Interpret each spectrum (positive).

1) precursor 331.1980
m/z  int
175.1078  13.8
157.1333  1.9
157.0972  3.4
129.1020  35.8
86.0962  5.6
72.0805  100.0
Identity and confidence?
Ion C14H27N4O5+, likely [M+H]+ of C14H26N4O5; structure open. RT = 123 s.
Annotated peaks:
  175.1078 C7H15N2O3+ (C7H12N2O2 lost)
  129.1020 C6H13N2O+
  86.0962 C5H12N+
  72.0805 C4H10N+

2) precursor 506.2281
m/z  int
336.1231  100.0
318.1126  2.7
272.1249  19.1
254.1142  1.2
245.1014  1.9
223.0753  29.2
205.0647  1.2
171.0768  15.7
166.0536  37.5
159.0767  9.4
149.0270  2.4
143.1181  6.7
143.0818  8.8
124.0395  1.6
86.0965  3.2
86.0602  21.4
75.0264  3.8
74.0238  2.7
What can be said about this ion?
Ion C20H36N5O8S+, likely [M+H]+ of C20H35N5O8S; structure open. RT = 124 s.
Annotated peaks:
  336.1231 C12H22N3O6S+ (C8H14N2O2 lost)
  272.1249 C11H18N3O5+
  171.0768 C7H11N2O3+
  166.0536 C5H12NO3S+
  159.0767 C6H11N2O3+
  143.1181 C7H15N2O+
  143.0818 C6H11N2O2+
  86.0602 C4H8NO+

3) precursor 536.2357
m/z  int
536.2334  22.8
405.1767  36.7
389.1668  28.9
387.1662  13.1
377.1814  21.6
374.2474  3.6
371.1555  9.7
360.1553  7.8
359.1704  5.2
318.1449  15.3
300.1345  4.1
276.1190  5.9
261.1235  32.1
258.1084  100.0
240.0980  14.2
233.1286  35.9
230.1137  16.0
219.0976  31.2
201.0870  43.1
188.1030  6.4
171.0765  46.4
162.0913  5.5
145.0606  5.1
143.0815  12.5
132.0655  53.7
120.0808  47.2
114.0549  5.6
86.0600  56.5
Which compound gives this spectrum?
Ion C24H34N5O9+, likely [M+H]+ of C24H33N5O9; structure open. RT = 124 s.
Annotated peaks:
  536.2334 precursor
  405.1767 C19H25N4O6+ (C5H9NO3 lost)
  389.1668 C15H25N4O8+ (C9H9NO lost)
  371.1555 C15H23N4O7+ (C9H11NO2 lost)
  360.1553 C18H22N3O5+ (C6H12N2O4 lost)
  318.1449 C16H20N3O4+
  300.1345 C16H18N3O3+
  276.1190 C10H18N3O6+
  261.1235 C14H17N2O3+
  258.1084 C10H16N3O5+
  240.0980 C10H14N3O4+
  233.1286 C13H17N2O2+
  230.1137 C9H16N3O4+
  219.0976 C8H15N2O5+
  201.0870 C8H13N2O4+
  188.1030 C7H14N3O3+
  171.0765 C7H11N2O3+
  162.0913 C10H12NO+
  145.0606 C5H9N2O3+
  143.0815 C6H11N2O2+
  132.0655 C5H10NO3+
  120.0808 C8H10N+
  114.0549 C5H8NO2+
  86.0600 C4H8NO+
Ranked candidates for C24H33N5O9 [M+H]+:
  NC(Cc1ccccc1)C(=O)N1CC(O)CC1C(=O)NCC(=O)NC(CO)C(=O)N1CC(O)CC1C(=O)O (in silico), p=18%
  something else, p=82%

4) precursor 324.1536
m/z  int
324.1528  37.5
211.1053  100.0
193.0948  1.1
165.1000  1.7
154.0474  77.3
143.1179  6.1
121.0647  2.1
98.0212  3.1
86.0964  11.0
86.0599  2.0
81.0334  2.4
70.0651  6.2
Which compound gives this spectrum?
Ion C13H23N3NaO5+, likely [M+Na]+ of C13H23N3O5; structure open. Likely class: Carboxylic acids and derivatives. RT = 124 s.
Annotated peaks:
  324.1528 precursor
  211.1053 C8H16N2NaO3+ (C5H7NO2 lost)
  154.0474 C5H9NNaO3+ (C8H14N2O2 lost)
  143.1179 C7H15N2O+ (C6H8NNaO4 lost)
  86.0964 C5H12N+
  70.0651 C4H8N+
Ranked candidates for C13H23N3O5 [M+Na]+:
  CC(C)CC(NC(=O)CN)C(=O)N1CC(O)CC1C(=O)O, p=14%
  CCC(C)C(NC(=O)CN)C(=O)N1CC(O)CC1C(=O)O (in silico), p=5%
  something else, p=81%

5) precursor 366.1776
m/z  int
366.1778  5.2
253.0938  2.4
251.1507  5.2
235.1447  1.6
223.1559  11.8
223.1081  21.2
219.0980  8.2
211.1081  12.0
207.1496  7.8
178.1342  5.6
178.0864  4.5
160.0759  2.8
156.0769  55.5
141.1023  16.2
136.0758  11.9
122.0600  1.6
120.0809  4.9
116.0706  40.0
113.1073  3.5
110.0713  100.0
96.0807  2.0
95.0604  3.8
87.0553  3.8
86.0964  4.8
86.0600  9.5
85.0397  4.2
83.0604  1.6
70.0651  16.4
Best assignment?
Composition C16H24N5O5+; not identified further. RT = 125 s.
Annotated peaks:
  366.1778 precursor
  251.1507 C12H19N4O2+ (C4H5NO3 lost)
  223.1559 C11H19N4O+ (C5H5NO4 lost)
  223.1081 C11H15N2O3+ (C5H9N3O2 lost)
  219.0980 C8H15N2O5+ (C8H9N3 lost)
  211.1081 C10H15N2O3+ (C6H9N3O2 lost)
  207.1496 C12H19N2O+ (C4H5N3O4 lost)
  178.1342 C10H16N3+ (C6H8N2O5 lost)
  178.0864 C10H12NO2+ (C6H12N4O3 lost)
  156.0769 C6H10N3O2+
  141.1023 C7H13N2O+
  136.0758 C8H10NO+
  120.0809 C8H10N+
  116.0706 C5H10NO2+
  110.0713 C5H8N3+
  86.0964 C5H12N+
  86.0600 C4H8NO+
  85.0397 C3H5N2O+
  70.0651 C4H8N+

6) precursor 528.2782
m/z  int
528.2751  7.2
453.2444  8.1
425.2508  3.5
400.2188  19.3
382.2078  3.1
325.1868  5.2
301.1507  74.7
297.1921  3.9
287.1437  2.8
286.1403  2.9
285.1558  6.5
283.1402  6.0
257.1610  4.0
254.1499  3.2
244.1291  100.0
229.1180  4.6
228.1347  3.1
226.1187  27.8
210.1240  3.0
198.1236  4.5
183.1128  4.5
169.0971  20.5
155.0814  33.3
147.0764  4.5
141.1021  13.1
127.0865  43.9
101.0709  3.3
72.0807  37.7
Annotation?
Ion C22H38N7O8+, likely [M+H]+ of C22H37N7O8; structure open. RT = 125 s.
Annotated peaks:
  528.2751 precursor
  453.2444 C20H33N6O6+ (C2H5NO2 lost)
  400.2188 C17H30N5O6+ (C5H8N2O2 lost)
  301.1507 C12H21N4O5+
  285.1558 C12H21N4O4+
  283.1402 C12H19N4O4+
  244.1291 C10H18N3O4+
  229.1180 C10H17N2O4+
  226.1187 C10H16N3O3+
  198.1236 C9H16N3O2+
  183.1128 C9H15N2O2+
  169.0971 C8H13N2O2+
  155.0814 C7H11N2O2+
  147.0764 C5H11N2O3+
  141.1021 C7H13N2O+
  127.0865 C6H11N2O+
  72.0807 C4H10N+

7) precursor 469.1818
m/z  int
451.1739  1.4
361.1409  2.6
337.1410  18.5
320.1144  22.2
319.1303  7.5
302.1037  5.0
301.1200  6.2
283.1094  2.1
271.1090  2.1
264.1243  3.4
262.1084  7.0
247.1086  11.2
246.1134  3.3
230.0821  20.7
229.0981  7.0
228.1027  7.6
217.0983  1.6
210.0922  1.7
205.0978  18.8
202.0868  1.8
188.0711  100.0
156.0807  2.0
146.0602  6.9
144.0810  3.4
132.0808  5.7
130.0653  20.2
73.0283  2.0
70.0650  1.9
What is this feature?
Ion C21H29N2O10+, likely [M+H]+ of C21H28N2O10; structure open. RT = 125 s.
Annotated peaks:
  262.1084 C14H16NO4+
  247.1086 C13H15N2O3+
  230.0821 C13H12NO3+
  229.0981 C13H13N2O2+
  228.1027 C14H14NO2+
  205.0978 C11H13N2O2+
  188.0711 C11H10NO2+
  146.0602 C9H8NO+
  132.0808 C9H10N+
  130.0653 C9H8N+

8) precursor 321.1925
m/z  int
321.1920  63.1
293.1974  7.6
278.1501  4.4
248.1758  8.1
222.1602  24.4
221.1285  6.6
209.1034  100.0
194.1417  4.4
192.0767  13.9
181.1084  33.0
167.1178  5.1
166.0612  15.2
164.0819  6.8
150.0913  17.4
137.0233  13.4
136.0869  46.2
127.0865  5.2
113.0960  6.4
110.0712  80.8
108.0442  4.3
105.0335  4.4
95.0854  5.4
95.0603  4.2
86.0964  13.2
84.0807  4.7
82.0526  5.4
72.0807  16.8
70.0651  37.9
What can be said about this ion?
Composition C16H25N4O3+; not identified further. RT = 126 s.
Annotated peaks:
  321.1920 precursor
  293.1974 C15H25N4O2+ (CO lost)
  278.1501 C14H20N3O3+ (C2H5N lost)
  248.1758 C14H22N3O+ (C2H3NO2 lost)
  222.1602 C12H20N3O+ (C4H5NO2 lost)
  221.1285 C12H17N2O2+ (C4H8N2O lost)
  209.1034 C9H13N4O2+ (C7H12O lost)
  192.0767 C9H10N3O2+ (C7H15NO lost)
  181.1084 C8H13N4O+ (C8H12O2 lost)
  167.1178 C9H15N2O+ (C7H10N2O2 lost)
  166.0612 C7H8N3O2+ (C9H17NO lost)
  164.0819 C8H10N3O+ (C8H15NO2 lost)
  150.0913 C9H12NO+ (C7H13N3O2 lost)
  137.0233 C7H5O3+ (C9H20N4 lost)
  136.0869 C7H10N3+ (C9H15NO3 lost)
  127.0865 C6H11N2O+ (C10H14N2O2 lost)
  113.0960 C7H13O+
  110.0712 C5H8N3+
  108.0442 C6H6NO+
  105.0335 C7H5O+
  95.0854 C7H11+
  95.0603 C5H7N2+
  86.0964 C5H12N+
  84.0807 C5H10N+
  72.0807 C4H10N+
  70.0651 C4H8N+

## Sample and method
Source: Burkholderia
MS platform: Orbitrap ID-X
Preparation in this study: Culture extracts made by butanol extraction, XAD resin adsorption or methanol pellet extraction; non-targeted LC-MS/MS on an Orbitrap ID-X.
Sample metadata: method: Orbitrap ID-X LC-MS/MS; extract: butanol; medium: 2S4G
Dataset: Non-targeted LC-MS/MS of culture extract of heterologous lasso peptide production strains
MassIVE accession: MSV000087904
